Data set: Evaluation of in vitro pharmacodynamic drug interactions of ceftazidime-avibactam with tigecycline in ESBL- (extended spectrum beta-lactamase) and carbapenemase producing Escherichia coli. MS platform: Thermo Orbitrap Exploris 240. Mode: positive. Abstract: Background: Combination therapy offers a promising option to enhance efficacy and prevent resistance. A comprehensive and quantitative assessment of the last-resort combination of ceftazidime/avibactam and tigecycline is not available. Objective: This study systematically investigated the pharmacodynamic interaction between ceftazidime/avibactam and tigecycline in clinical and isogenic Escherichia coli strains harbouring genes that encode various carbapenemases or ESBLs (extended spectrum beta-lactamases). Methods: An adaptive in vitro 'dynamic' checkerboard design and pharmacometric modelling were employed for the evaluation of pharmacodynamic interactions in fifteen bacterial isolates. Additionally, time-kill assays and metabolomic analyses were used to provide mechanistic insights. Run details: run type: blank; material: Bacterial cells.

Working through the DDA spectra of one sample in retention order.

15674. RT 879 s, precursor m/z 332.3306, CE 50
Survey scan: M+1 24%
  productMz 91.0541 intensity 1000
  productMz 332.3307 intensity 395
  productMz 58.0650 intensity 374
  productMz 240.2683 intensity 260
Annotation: Benzyl-dimethyl-tetradecylammonium, CCCCCCCCCCCCCC[N+](C)(C)Cc1ccccc1 or a close isomer (C23H42N, [M]+). Estimated probability 0.97.
Annotated peaks: 58.0650 C3H8N+ | 91.0541 C7H7+ | 240.2683 C16H34N+ (loss of C7H8) | 332.3307 precursor
Chance of each structure for C23H42N [M]+: Benzyl-dimethyl-tetradecylammonium, CCCCCCCCCCCCCC[N+](C)(C)Cc1ccccc1 (97%) | something else (3%)

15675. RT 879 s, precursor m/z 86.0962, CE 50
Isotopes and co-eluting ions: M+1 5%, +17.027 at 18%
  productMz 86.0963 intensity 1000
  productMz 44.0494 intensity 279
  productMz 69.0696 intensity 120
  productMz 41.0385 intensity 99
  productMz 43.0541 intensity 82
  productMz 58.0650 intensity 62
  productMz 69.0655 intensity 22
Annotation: Ion formula C5H12N+; adduct and structure open. Estimated probability 1.00.
Annotated peaks: 41.0385 C3H5+ (loss of C2H7N) | 43.0541 C3H7+ (loss of C2H5N) | 44.0494 C2H6N+ (loss of C3H6) | 58.0650 C3H8N+ (loss of C2H4) | 69.0696 C5H9+ (loss of NH3) | 86.0963 precursor

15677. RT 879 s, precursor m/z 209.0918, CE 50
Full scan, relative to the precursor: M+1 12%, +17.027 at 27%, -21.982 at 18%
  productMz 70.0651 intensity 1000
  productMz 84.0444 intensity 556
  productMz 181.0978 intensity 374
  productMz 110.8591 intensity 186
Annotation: Ion formula C10H13N2O3+; adduct and structure open. Estimated probability 1.00.
Annotated peaks: 70.0651 C4H8N+ | 84.0444 C4H6NO+ | 181.0978 C9H13N2O2+ (loss of CO)
Chance of each structure: 1,7-diazatricyclo[7.3.0.03,7]dodecane-2,6,8-trione, O=C1C2CCC(=O)N2C(=O)C2CCCN12 as [M+H]+ (21%) | Cyclo(Pro-Glu), O=C(O)CCC1NC(=O)C2CCCN2C1=O as [M+H-H2O]+ (10%) | PyroGlu-Pro, O=C1CCC(C(=O)N2CCCC2C(=O)O)N1 as [M+H-H2O]+ (6%) | something else (63%)

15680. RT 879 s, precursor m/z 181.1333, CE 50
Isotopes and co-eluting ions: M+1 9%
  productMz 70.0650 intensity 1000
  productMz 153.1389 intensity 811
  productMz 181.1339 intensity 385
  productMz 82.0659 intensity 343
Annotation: Likely formula C10H16N2O ([M+H]+, ion C10H17N2O+). Estimated probability 0.92.
Annotated peaks: 70.0650 C4H8N+ | 82.0659 C5H8N+ (loss of C5H9NO) | 153.1389 C9H17N2+ (loss of CO) | 181.1339 precursor

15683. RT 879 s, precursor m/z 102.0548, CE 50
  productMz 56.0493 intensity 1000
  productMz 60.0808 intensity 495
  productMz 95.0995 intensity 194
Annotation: Ion formula C4H8NO2+; adduct and structure open. Possibly formed in the source. Estimated probability 0.99.
Annotated peaks: 56.0493 C3H6N+ (loss of CH2O2)

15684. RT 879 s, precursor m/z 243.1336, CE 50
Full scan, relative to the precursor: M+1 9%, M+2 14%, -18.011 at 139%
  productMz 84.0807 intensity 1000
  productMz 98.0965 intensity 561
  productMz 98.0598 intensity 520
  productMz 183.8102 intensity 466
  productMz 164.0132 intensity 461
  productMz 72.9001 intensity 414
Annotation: Ion formula C11H19N2O4+; adduct and structure open. Estimated probability 0.98.
Annotated peaks: 84.0807 C5H10N+ | 98.0598 C5H8NO+ | 98.0965 C6H12N+

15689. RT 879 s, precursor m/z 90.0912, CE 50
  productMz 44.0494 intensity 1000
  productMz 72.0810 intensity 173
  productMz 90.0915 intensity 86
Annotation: Likely formula C4H11NO ([M+H]+, ion C4H12NO+). Class: Organonitrogen compounds. Estimated probability 0.99.
Annotated peaks: 44.0494 C2H6N+ (loss of C2H6O) | 72.0810 C4H10N+ (loss of H2O) | 90.0915 precursor
Chance of each structure for C4H11NO [M+H]+: Dimethylethanolamine, CN(C)CCO (38%) | 2-(ethylamino)ethanol, CCNCCO (12%) | 3-(methylamino)propan-1-ol, CNCCCO (4%) | something else (46%)

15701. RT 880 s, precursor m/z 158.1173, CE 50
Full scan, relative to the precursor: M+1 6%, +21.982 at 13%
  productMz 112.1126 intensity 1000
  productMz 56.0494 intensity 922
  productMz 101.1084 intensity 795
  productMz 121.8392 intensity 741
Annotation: Ion formula C8H16NO2+; adduct and structure open. Class: Carboxylic acids and derivatives. Estimated probability 0.99.
Annotated peaks: 56.0494 C3H6N+ | 112.1126 C7H14N+ (loss of CH2O2)

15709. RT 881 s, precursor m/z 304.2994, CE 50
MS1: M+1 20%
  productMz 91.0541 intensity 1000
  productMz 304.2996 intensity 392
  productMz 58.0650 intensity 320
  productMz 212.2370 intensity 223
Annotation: Benzododecinium, CCCCCCCCCCCC[N+](C)(C)Cc1ccccc1 or a close isomer (C21H38N, [M]+). Class: Benzene and substituted derivatives. Estimated probability 0.97.
Annotated peaks: 58.0650 C3H8N+ | 91.0541 C7H7+ | 212.2370 C14H30N+ (loss of C7H8) | 304.2996 precursor
Chance of each structure for C21H38N [M]+: Benzododecinium, CCCCCCCCCCCC[N+](C)(C)Cc1ccccc1 (97%) | something else (3%)

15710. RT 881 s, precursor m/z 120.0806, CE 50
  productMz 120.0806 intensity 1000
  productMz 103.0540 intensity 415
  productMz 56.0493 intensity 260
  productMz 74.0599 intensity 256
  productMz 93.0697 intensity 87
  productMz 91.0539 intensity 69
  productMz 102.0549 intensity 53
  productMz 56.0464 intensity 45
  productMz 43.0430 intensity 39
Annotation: Ion formula C8H10N+; adduct and structure open. Possibly formed in the source. Estimated probability 1.00.
Annotated peaks: 56.0493 C3H6N+ (loss of C5H4) | 91.0539 C7H7+ (loss of CH3N) | 93.0697 C7H9+ (loss of HCN) | 103.0540 C8H7+ (loss of NH3) | 120.0806 precursor

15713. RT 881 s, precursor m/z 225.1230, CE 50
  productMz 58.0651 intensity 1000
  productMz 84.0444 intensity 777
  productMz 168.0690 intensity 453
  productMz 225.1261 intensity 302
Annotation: Ion formula C11H17N2O3+; adduct and structure open. Estimated probability 0.96.
Annotated peaks: 58.0651 C3H8N+ | 84.0444 C4H6NO+ | 225.1261 precursor

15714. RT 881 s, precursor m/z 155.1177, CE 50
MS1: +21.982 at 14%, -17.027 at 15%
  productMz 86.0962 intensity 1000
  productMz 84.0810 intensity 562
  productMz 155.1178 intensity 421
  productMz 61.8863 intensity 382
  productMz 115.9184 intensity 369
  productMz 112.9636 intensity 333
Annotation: Ion formula C8H15N2O+; adduct and structure open. Estimated probability 0.97.
Annotated peaks: 84.0810 C5H10N+ (loss of C3H5NO) | 86.0962 C5H12N+ (loss of C3H3NO) | 155.1178 precursor

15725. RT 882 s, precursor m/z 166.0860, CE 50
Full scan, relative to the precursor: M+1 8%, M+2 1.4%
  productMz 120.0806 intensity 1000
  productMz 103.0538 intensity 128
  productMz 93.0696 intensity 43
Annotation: [M+H]+ of C9H11NO2: Phenylalanine, NC(Cc1ccccc1)C(=O)O. Class: Carboxylic acids and derivatives. Estimated probability 0.94.
Annotated peaks: 93.0696 C7H9+ (loss of C2H3NO2) | 103.0538 C8H7+ (loss of CH5NO2) | 120.0806 C8H10N+ phenylalanine immonium
Chance of each structure for C9H11NO2 [M+H]+: Phenylalanine, NC(Cc1ccccc1)C(=O)O (94%) | something else (6%)

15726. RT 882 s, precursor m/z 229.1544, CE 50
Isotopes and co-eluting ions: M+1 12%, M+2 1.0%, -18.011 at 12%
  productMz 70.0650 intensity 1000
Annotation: Ion formula C11H21N2O3+; adduct and structure open. Estimated probability 0.94.
Annotated peaks: 70.0650 C4H8N+

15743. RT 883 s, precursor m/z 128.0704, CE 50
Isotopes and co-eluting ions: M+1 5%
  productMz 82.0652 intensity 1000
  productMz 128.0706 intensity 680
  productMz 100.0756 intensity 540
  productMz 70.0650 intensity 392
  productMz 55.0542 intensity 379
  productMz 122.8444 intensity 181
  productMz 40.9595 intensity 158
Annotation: Ion formula C6H10NO2+; adduct and structure open. Estimated probability 1.00.
Annotated peaks: 55.0542 C4H7+ (loss of C2H3NO2) | 70.0650 C4H8N+ (loss of C2H2O2) | 82.0652 C5H8N+ (loss of CH2O2) | 100.0756 C5H10NO+ (loss of CO) | 128.0706 precursor

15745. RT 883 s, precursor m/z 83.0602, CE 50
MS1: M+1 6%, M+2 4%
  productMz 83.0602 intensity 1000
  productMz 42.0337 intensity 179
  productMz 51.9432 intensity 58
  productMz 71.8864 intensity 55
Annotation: Ion formula C4H7N2+; adduct and structure open. Estimated probability 0.96.
Annotated peaks: 42.0337 C2H4N+ (loss of C2H3N) | 83.0602 precursor

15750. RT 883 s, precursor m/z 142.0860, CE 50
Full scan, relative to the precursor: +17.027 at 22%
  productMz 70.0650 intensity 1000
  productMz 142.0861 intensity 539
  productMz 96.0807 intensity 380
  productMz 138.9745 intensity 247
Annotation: Ion formula C7H12NO2+; adduct and structure open. Estimated probability 0.99.
Annotated peaks: 70.0650 C4H8N+ (loss of C3H4O2) | 96.0807 C6H10N+ (loss of CH2O2) | 142.0861 precursor

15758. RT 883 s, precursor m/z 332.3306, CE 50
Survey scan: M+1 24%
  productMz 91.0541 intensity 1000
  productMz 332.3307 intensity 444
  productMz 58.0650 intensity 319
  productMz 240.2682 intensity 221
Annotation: Ion formula C23H42N+; adduct and structure open. Estimated probability 1.00.
Annotated peaks: 58.0650 C3H8N+ | 91.0541 C7H7+ | 240.2682 C16H34N+ (loss of C7H8) | 332.3307 precursor

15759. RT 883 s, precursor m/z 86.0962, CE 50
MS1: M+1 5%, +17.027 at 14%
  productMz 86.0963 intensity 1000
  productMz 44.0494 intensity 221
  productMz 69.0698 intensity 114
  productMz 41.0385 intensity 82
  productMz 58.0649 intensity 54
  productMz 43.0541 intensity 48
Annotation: Ion formula C5H12N+; adduct and structure open. Estimated probability 1.00.
Annotated peaks: 41.0385 C3H5+ (loss of C2H7N) | 43.0541 C3H7+ (loss of C2H5N) | 44.0494 C2H6N+ (loss of C3H6) | 58.0649 C3H8N+ (loss of C2H4) | 69.0698 C5H9+ (loss of NH3) | 86.0963 precursor

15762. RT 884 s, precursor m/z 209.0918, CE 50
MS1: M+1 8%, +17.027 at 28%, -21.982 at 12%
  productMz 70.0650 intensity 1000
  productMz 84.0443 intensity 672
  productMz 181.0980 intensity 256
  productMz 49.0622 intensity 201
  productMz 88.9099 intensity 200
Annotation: Ion formula C10H13N2O3+; adduct and structure open. Class: Carboxylic acids and derivatives. Estimated probability 0.96.
Annotated peaks: 70.0650 C4H8N+ | 84.0443 C4H6NO+ | 181.0980 C9H13N2O2+ (loss of CO)
